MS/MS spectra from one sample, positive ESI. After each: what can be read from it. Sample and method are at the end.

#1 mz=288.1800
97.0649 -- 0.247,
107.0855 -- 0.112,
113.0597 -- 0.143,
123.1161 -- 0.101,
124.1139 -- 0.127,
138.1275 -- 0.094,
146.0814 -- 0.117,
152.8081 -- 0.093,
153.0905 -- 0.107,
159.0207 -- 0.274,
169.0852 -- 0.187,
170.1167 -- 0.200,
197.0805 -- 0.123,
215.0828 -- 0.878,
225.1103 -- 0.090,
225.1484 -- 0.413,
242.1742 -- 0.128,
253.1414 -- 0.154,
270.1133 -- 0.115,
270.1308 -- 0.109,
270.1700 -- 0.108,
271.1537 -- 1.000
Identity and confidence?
Fragment formulas: 271.1537 C14H23O5+, 225.1484 C13H21O3+, 97.0649 C6H9O+. The ion is C14H26NO5+. Observed at 174 s.

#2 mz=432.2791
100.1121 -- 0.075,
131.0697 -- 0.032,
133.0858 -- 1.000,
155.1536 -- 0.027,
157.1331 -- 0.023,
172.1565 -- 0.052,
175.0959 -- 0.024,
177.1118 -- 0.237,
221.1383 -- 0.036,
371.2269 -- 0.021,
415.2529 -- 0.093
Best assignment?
Fragment formulas: 415.2529 C18H39O10+, 177.1118 C8H17O4+, 133.0858 C6H13O3+. Best structure, with high confidence: Nonaethylene glycol, OCCOCCOCCOCCOCCOCCOCCOCCOCCO (C18H38O10, [M+NH4]+). Likely class: Organooxygen compounds. Observed at 239 s.
Candidates for C18H38O10 [M+NH4]+, with the chance of each: Nonaethylene glycol, OCCOCCOCCOCCOCCOCCOCCOCCOCCO, p=0.91 | something else, p=0.09

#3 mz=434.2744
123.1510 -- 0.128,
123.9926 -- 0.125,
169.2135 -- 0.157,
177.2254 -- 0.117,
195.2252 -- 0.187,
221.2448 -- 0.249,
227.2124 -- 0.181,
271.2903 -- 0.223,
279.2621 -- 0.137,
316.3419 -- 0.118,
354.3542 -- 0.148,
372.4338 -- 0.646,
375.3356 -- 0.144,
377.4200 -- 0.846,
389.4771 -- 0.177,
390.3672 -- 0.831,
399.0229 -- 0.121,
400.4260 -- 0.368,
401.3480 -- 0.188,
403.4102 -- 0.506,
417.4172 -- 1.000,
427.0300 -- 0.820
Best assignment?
Not annotated. Observed at 306 s.

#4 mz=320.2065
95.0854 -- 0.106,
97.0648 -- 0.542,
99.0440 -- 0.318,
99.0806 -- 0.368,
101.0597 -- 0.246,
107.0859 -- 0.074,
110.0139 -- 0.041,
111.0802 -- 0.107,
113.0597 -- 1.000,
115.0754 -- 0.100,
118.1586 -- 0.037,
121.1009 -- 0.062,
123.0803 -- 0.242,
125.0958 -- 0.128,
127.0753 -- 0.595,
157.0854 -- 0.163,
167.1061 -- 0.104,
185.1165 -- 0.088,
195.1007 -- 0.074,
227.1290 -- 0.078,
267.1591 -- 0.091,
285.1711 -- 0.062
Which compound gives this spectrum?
Main product ions: 127.0753 C7H11O2+, 113.0597 C6H9O2+. C15H30NO6+; most likely C15H26O6 as [M+NH4]+. No structure assigned. Observed at 318 s.
Candidates for C15H26O6 [M+NH4]+, with the chance of each: CC1(C)OCC(C2OC(C)(C)OC2C2COC(C)(C)O2)O1, p=0.12 | something else, p=0.88

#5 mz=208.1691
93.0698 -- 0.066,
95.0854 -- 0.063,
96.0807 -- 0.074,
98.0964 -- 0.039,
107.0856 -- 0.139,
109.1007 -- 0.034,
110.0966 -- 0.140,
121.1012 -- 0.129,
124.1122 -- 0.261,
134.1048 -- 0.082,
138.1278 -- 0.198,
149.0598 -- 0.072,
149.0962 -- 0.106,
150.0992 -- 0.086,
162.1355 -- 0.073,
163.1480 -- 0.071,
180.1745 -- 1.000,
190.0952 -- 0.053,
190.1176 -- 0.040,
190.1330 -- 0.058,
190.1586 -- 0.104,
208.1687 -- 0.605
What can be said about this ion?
Main product ions: 180.1745 C12H22N+, 138.1278 C9H16N+, 124.1122 C8H14N+. The ion is C13H22NO+. Observed at 327 s.

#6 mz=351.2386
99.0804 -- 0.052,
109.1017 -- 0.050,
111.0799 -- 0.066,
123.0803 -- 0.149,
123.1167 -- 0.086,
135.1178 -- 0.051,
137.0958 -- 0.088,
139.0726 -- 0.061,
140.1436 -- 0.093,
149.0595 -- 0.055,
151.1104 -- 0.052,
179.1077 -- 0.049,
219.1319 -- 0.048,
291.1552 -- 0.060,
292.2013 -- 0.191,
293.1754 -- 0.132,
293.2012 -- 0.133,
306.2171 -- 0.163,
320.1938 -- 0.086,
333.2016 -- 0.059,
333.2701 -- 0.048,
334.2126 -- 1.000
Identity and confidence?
Fragments: 334.2126 C18H28N3O3+, 306.2171 C17H28N3O2+, 292.2013 C16H26N3O2+. Ion C18H31N4O3+; neutral C18H30N4O3, RDBE 6; structure open. Observed at 351 s.

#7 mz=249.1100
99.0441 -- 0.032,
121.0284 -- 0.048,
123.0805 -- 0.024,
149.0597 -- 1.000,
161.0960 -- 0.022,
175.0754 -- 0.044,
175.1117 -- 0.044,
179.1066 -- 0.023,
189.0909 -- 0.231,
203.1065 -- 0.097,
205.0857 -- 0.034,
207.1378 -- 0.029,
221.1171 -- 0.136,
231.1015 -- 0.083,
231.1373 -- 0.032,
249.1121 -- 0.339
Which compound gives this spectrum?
Fragment formulas: 221.1171 C13H17O3+, 203.1065 C13H15O2+, 189.0909 C12H13O2+, 149.0597 C9H9O2+. The ion is C14H17O4+. Observed at 354 s.

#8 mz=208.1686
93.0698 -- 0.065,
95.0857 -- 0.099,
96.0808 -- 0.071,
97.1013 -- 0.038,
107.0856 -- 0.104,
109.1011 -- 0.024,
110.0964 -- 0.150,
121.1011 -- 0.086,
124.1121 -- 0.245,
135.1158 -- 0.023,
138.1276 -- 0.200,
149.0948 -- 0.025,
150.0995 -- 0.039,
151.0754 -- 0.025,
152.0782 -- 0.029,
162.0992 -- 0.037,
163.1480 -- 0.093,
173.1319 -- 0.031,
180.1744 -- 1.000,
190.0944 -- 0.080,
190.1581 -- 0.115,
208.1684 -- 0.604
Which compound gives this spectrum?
The ion is C13H22NO+. Observed at 392 s.

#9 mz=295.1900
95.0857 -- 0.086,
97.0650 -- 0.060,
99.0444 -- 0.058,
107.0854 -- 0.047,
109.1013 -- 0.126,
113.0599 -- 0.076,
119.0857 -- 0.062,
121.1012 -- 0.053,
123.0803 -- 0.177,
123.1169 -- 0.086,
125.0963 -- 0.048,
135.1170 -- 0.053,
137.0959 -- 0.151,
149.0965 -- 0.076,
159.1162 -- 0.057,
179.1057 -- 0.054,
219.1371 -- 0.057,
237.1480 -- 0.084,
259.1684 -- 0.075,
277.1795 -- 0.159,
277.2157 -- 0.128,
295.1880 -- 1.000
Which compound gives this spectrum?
The ion is C17H27O4+. Observed at 400 s.

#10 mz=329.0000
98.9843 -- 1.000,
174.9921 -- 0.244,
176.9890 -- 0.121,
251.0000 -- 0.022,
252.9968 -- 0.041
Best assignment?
Fragment formulas: 176.9890 C6H6KN2S+, 98.9843 C2H4KO2+. C10H14KN2O4S2+; most likely C10H14N2O4S2 as [M+K]+. No structure assigned. Likely class: Benzene and substituted derivatives. Observed at 504 s.

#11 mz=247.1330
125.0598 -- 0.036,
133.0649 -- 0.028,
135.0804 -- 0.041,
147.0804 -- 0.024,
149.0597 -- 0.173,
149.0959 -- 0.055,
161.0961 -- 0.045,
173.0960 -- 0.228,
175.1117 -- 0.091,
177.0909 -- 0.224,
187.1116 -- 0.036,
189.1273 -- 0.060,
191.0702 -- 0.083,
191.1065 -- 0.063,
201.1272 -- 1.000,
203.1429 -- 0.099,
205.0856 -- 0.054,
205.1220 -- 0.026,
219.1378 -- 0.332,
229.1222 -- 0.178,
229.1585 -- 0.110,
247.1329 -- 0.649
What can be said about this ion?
Fragments: 219.1378 C14H19O2+, 201.1272 C14H17O+, 177.0909 C11H13O2+, 173.0960 C12H13O+. C15H19O3+; most likely C15H18O3 as [M+H]+. No structure assigned. Observed at 533 s.

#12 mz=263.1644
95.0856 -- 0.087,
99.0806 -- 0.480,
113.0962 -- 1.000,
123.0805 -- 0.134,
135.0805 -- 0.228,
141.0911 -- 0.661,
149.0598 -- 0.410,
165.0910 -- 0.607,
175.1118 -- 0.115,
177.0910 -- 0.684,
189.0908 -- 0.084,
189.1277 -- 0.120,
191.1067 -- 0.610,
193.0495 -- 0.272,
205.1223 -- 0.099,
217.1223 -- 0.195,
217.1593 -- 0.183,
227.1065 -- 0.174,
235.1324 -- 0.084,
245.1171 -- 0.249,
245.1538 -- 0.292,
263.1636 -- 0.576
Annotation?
Fragment formulas: 177.0910 C11H13O2+, 141.0911 C8H13O2+, 113.0962 C7H13O+. C16H23O3+; most likely C16H22O3 as [M+H]+. No structure assigned. Observed at 536 s.

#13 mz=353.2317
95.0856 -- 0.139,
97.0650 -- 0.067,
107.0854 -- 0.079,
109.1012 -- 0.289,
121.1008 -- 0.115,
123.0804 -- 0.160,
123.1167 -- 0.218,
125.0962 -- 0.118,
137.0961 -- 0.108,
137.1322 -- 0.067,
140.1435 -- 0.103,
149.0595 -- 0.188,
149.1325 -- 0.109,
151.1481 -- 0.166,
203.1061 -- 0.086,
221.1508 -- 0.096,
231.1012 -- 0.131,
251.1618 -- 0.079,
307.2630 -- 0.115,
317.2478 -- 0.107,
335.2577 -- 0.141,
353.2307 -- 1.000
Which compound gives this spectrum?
Fragments: 151.1481 C11H19+, 149.0595 C9H9O2+, 123.1167 C9H15+, 109.1012 C8H13+. The ion is C20H33O5+. Observed at 540 s.

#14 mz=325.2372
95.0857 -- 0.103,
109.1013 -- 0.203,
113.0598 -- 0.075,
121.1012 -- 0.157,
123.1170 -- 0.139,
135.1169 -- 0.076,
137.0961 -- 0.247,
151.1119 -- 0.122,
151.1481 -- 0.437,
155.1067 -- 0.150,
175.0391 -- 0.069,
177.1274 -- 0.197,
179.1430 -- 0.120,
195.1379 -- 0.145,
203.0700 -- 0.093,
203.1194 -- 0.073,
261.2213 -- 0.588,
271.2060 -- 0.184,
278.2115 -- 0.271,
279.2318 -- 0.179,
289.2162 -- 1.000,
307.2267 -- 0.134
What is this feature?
Assigned ions: 289.2162 C19H29O2+, 261.2213 C18H29O+. C19H33O4+; most likely C19H32O4 as [M+H]+. No structure assigned. Observed at 541 s.

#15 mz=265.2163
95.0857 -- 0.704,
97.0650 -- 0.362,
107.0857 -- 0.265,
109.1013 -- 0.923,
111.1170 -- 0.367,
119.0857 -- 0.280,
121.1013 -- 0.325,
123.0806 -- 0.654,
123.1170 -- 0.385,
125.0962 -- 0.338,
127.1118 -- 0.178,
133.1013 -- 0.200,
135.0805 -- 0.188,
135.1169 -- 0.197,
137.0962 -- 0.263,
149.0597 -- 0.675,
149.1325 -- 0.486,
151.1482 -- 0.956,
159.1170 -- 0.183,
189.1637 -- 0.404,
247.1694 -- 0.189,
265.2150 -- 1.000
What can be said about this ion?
Fragments: 151.1482 C11H19+, 123.0806 C8H11O+, 109.1013 C8H13+, 95.0857 C7H11+. The ion is C17H29O2+. Observed at 551 s.

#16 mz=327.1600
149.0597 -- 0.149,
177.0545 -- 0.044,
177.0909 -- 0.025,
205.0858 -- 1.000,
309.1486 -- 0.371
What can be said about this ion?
Fragments: 309.1486 C20H21O3+, 205.0858 C12H13O3+, 177.0545 C10H9O3+, 149.0597 C9H9O2+. C20H23O4+; most likely C20H22O4 as [M+H]+. No structure assigned. Likely class: Organooxygen compounds. Observed at 575 s.
Candidates for C20H22O4 [M+H]+, with the chance of each: CCOc1ccc(C(=O)CCC(=O)c2ccc(OCC)cc2)cc1 (in silico), p=0.21 | something else, p=0.79

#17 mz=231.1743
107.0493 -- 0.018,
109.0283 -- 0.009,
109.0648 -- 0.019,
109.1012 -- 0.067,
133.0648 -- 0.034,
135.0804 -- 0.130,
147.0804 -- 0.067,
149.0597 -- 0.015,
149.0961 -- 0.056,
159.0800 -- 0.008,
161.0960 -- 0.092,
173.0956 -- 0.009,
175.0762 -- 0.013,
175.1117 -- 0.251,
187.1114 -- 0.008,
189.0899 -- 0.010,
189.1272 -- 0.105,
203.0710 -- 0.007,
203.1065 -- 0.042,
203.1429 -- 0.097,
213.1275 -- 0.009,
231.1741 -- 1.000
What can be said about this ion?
Fragment formulas: 175.1117 C12H15O+, 135.0804 C9H11O+. The ion is C16H23O+. Observed at 590 s.

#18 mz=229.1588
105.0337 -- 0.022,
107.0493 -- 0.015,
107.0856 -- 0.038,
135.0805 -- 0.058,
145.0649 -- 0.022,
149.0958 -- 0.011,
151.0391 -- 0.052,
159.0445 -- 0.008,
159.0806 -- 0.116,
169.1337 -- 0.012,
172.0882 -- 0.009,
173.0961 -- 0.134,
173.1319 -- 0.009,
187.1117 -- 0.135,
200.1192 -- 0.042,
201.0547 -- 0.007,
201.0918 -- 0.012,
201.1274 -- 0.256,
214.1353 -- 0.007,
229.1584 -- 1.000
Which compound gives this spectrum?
The ion is C16H21O+. Observed at 616 s.

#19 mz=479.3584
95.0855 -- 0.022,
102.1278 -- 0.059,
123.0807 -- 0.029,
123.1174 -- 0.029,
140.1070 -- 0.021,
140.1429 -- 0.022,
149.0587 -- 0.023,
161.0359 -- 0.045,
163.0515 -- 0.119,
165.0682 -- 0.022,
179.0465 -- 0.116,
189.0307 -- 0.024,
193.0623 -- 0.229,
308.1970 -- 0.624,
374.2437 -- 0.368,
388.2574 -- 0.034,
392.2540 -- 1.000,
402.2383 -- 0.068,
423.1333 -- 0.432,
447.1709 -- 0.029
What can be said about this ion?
Not annotated. Observed at 623 s.

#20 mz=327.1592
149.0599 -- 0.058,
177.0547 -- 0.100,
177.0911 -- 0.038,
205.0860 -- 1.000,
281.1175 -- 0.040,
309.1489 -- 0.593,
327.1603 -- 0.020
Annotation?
Fragments: 309.1489 C20H21O3+, 205.0860 C12H13O3+. C20H23O4+; most likely C20H22O4 as [M+H]+. No structure assigned. Likely class: Organooxygen compounds. Observed at 651 s.
Candidates for C20H22O4 [M+H]+, with the chance of each: CCOc1ccc(C(=O)CCC(=O)c2ccc(OCC)cc2)cc1 (in silico), p=0.21 | something else, p=0.79

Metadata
Organism: Homo sapiens
Acquired on: LTQ Orbitrap Velos
Study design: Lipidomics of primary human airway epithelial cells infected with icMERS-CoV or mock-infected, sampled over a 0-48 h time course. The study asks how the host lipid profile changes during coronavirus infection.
Treatment: mock infection
Time: 12 h
Method: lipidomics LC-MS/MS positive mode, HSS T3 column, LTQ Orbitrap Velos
Material: primary human airway epithelial cells
Title: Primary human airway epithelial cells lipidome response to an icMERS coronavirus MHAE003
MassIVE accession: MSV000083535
